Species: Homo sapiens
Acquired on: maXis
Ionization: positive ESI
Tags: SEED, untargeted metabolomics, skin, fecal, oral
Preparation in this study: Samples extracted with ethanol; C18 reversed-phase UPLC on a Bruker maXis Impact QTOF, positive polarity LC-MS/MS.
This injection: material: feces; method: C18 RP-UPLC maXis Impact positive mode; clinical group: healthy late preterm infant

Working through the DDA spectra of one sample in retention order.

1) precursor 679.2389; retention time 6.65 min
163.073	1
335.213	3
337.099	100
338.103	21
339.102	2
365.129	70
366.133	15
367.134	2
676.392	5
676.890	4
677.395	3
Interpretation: Not annotated.

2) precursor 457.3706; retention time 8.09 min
95.087	2
107.086	2
109.103	2
121.065	3
121.102	4	C9H13+
123.120	2
133.101	3
135.119	3
137.135	3
149.136	3
159.121	3
161.134	3
173.134	4
175.151	6
177.132	2
187.151	3
189.167	3
191.182	2
193.161	5	C13H21O+
203.147	2
203.182	2
215.147	3
233.157	2
243.216	2
283.213	4
313.257	2
327.276	2
403.341	4
421.353	50	C30H45O+
422.357	15
423.361	3
437.348	17
438.349	4
439.363	14	C30H47O2+
440.368	5
455.359	100
Interpretation: Precursor ion composition C30H49O3+; no structure assigned.

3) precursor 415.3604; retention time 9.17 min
81.072	5	C6H9+
95.087	8	C7H11+
97.103	3	C7H13+
107.087	8	C8H11+
109.103	7	C8H13+
121.103	5	C9H13+
123.119	5	C9H15+
131.087	3	C10H11+
133.103	5	C10H13+
135.117	7	C10H15+
137.136	3
145.106	4
147.119	6	C11H15+
149.097	3	C10H13O+
149.133	5	C11H17+
157.103	7	C12H13+
159.119	11	C12H15+
161.099	3
161.129	3
163.114	6	C11H15O+
163.149	3	C12H19+
173.134	4	C13H17+
175.112	16	C12H15O+
177.127	4	C12H17O+
183.119	3	C14H15+
185.135	3	C14H17+
213.165	3	C16H21+
215.144	3	C15H19O+
225.168	4
253.193	5
271.207	4	C19H27O+
379.342	12	C28H43+
380.342	4
397.349	27	C28H45O+
398.354	10
415.362	100	precursor
Interpretation: Likely formula C28H46O2 ([M+H]+, ion C28H47O2+). Class: Steroids and steroid derivatives. Confidence 0.82.
Structure candidates for C28H46O2 [M+H]+, most likely first: CC(C)C(C)CCC(C)C1CCC2C3C(C=O)=C4CC(O)CCC4(C)C3CCC12C, p=0.17; 7-Ketocampesterol, CC(C)C(C)CCC(C)C1CCC2C3C(=O)C=C4CC(O)CCC4(C)C3CCC12C, p=0.12; CCC(CCCC1CCC2C3C(=O)C=C4CC(O)CCC4(C)C3CCC12C)C(C)C, p=0.03; not listed, p=0.68

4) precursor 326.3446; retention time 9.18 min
88.079	10
284.297	20	C18H38NO+
324.335	7
326.345	100	precursor
Interpretation: Likely formula C21H43NO ([M+H]+, ion C21H44NO+). Confidence 0.92.

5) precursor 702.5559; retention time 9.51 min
87.045	2
135.120	2
184.074	25
227.132	2
233.229	2
238.256	21	C16H32N+
239.260	5
250.255	100	C17H32N+
251.258	22
252.269	9	C17H34N+
254.250	2
262.255	25	C18H32N+
263.258	17
264.271	23	C18H34N+
265.275	6
268.265	14	C17H34NO+
272.261	5	C16H34NO2+
280.266	3
282.282	2
365.138	15
492.481	11	C32H62NO2+
493.486	5
504.481	34	C33H62NO2+
505.485	13
506.493	7	C33H64NO2+
507.497	3
519.503	6
522.492	25	C33H64NO3+
523.494	9
524.496	2
681.557	4
684.542	10	C39H74NO8+
685.552	3
699.485	4
699.545	3
700.517	3
Interpretation: Likely formula C39H75NO9 ([M+H]+, ion C39H76NO9+). Confidence 0.99.

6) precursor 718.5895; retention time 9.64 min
117.091	7	C6H13O2+
175.135	4
184.075	4	C12H10NO+
186.129	3
239.240	4	C16H31O+
256.263	7	C16H34NO+
264.270	25	C18H34N+
265.257	8
282.282	35	C18H36NO+
283.286	5
300.291	33	C18H38NO2+
301.296	9
318.304	23	C18H40NO3+
319.304	8	C22H39O+
389.248	3
409.272	3
411.367	3
438.296	3
447.298	3
467.314	3
496.330	3
502.505	3
505.340	4
520.513	13	C34H66NO2+
521.516	4
525.356	3
538.525	100	C34H68NO3+
539.526	38
540.533	10	C34H70NO3+
554.383	3
556.533	66	C34H70NO4+
557.536	19
558.543	4	C34H72NO4+
621.416	3
715.512	3
716.488	3
Interpretation: Likely formula C40H79NO9 ([M+H]+, ion C40H80NO9+). Class: Fatty Acyls. Confidence 0.95.

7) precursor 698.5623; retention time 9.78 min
184.076	16
252.272	21	C17H34N+
253.272	3
254.248	2
264.270	100	C18H34N+
265.274	17
266.278	2
272.262	4
282.282	10	C18H36NO+
283.285	3
296.262	2
395.382	2
417.228	3
506.499	7	C33H64NO2+
507.501	3
518.494	25	C34H64NO2+
519.501	11
520.511	6	C34H66NO2+
521.529	2
536.504	10	C34H66NO3+
537.521	3
622.038	4
695.493	2
695.550	6
696.507	2
696.550	3
698.563	11	precursor
Interpretation: hexosylceramide; HexCer 18:1;O2/16:1; C40H75NO8; [M+H]+.

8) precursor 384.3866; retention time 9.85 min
69.071	39	C5H9+
71.088	15
79.057	12
81.071	13	C6H9+
83.087	74	C6H11+
85.102	20	C6H13+
86.061	15	C4H8NO+
93.071	16	C7H9+
95.087	31	C7H11+
97.067	30	C6H9O+
97.102	88	C7H13+
98.103	11
100.078	33	C5H10NO+
107.087	29	C8H11+
109.102	22	C8H13+
111.082	32	C7H11O+
111.118	23	C8H15+
114.092	45	C6H12NO+
121.101	36	C9H13+
123.119	12	C9H15+
125.096	19	C8H13O+
125.134	12	C9H17+
128.109	23	C7H14NO+
135.118	43	C10H15+
139.113	12	C9H15O+
142.124	12	C8H16NO+
149.133	31	C11H17+
153.129	15	C10H17O+
156.139	12	C9H18NO+
163.149	19	C12H19+
324.363	18	C22H46N+
331.337	14	C24H43+
349.348	21	C24H45O+
366.376	100	C24H48NO+
367.379	22
384.386	46	precursor
Interpretation: The ion is C24H50NO2+. Class: Fatty Acyls. Confidence 1.00.

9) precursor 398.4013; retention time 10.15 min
69.072	41	C5H9+
83.087	52	C6H11+
93.069	45	C7H9+
95.086	94	C7H11+
97.102	81	C7H13+
98.105	38
100.074	54	C5H10NO+
107.086	77	C8H11+
109.103	71	C8H13+
114.093	50	C6H12NO+
115.965	60
116.968	31
121.102	35	C9H13+
125.096	33	C8H13O+
128.108	38	C7H14NO+
133.102	49	C10H13+
135.117	57	C10H15+
147.117	46	C11H15+
149.134	61	C11H17+
156.140	35	C9H18NO+
159.120	56
163.150	53	C12H19+
380.393	100	C25H50NO+
396.381	40
396.460	43
398.401	74	precursor
Interpretation: Best ion formula, uncertain: C25H52NO2+. Confidence 0.54.

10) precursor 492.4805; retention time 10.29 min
123.119	3
224.238	8	C15H30N+
236.239	100	C16H30N+
237.241	24
252.270	11	C17H34N+
254.251	14	C16H32NO+
255.253	4
256.265	3
264.270	83	C18H34N+
265.272	14
282.281	13	C18H36NO+
309.823	6
318.797	5
336.808	7
343.824	3
354.821	4
381.806	6
408.785	4
426.798	9
474.469	3
Interpretation: Lipid: Cer 32:1;O2 (C32H63NO3, [M+H-H2O]+). Sum composition; the individual chains are not resolved.

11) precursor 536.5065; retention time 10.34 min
236.239	1
250.254	10	C17H32N+
251.258	2
256.263	1
262.254	100	C18H32N+
263.257	21
264.266	4
280.265	17	C18H34NO+
281.268	3
282.278	1
336.802	1
426.800	2
500.484	2
518.496	4	C34H64NO2+
519.502	1
Interpretation: Likely formula C34H65NO3 ([M+H]+, ion C34H66NO3+). Class: Sphingolipids. Confidence 0.99.

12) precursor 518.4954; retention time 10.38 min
234.222	4	C16H28N+
250.254	17	C17H32N+
262.254	100	C18H32N+
263.259	26
264.268	13	C18H34N+
280.265	18	C18H34NO+
347.180	4
515.369	4
Interpretation: Likely formula C34H65NO3 ([M+H-H2O]+, ion C34H64NO2+). Confidence 0.98.

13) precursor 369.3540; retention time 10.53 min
79.056	5	C6H7+
81.072	18	C6H9+
83.087	8	C6H11+
93.071	9	C7H9+
95.087	27	C7H11+
105.071	16	C8H9+
107.085	14	C8H11+
109.102	38	C8H13+
119.087	16	C9H11+
121.102	16	C9H13+
123.118	12	C9H15+
133.103	30	C10H13+
135.118	29	C10H15+
145.103	10	C11H13+
147.118	100	C11H15+
148.122	10
149.135	23	C11H17+
159.119	13	C12H15+
161.134	66	C12H17+
162.137	8
163.148	6	C12H19+
173.135	6	C13H17+
175.149	28	C13H19+
187.151	8
189.166	10	C14H21+
201.165	11	C15H21+
203.181	7	C15H23+
215.182	19	C16H23+
229.197	6	C17H25+
233.228	8	C17H29+
243.211	9	C18H27+
257.228	5	C19H29+
259.242	12	C19H31+
273.258	5	C20H33+
287.275	7	C21H35+
369.354	48	precursor
Interpretation: The ion is C27H45+. Class: Steroids and steroid derivatives. Confidence 1.00.

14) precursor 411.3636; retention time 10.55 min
81.071	5
93.071	3
95.086	7	C7H11+
97.066	5	C6H9O+
97.102	3
105.072	3	C8H9+
107.086	5	C8H11+
109.066	3	C7H9O+
109.103	7	C8H13+
111.118	4
119.085	3	C9H11+
121.102	7	C9H13+
123.117	5	C9H15+
133.103	4	C10H13+
135.117	13	C10H15+
143.086	3	C11H11+
145.102	4	C11H13+
147.082	5	C10H11O+
147.118	3	C11H15+
149.096	8	C10H13O+
149.133	8	C11H17+
157.103	6	C12H13+
159.118	4	C12H15+
161.097	18	C11H13O+
162.101	3
163.114	9	C11H15O+
163.149	11	C12H19+
171.117	3	C13H15+
175.113	18	C12H15O+
177.164	7	C13H21+
189.129	4	C13H17O+
229.159	3	C16H21O+
275.274	13	C20H35+
276.278	3
353.322	3	C26H41+
411.363	100	precursor
Interpretation: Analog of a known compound (CC(C)CCCC(C)C1CCC2C3=CC=C4CC(=O)CCC4(C)C3CCC21C); mass difference +28.0313, +C2H4. That gives C29H46O ([M+H]+). Treat the relationship as a lead only.

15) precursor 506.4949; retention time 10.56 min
135.117	3
238.254	11	C16H32N+
239.257	2
250.255	100	C17H32N+
251.256	15
252.264	4
254.245	2
256.265	3
264.269	18	C18H34N+
265.268	5
268.264	17	C17H34NO+
269.266	2
281.295	2
282.280	5	C18H36NO+
506.490	2	precursor
Interpretation: Likely formula C33H65NO3 ([M+H-H2O]+, ion C33H64NO2+). Class: Sphingolipids. Confidence 1.00.
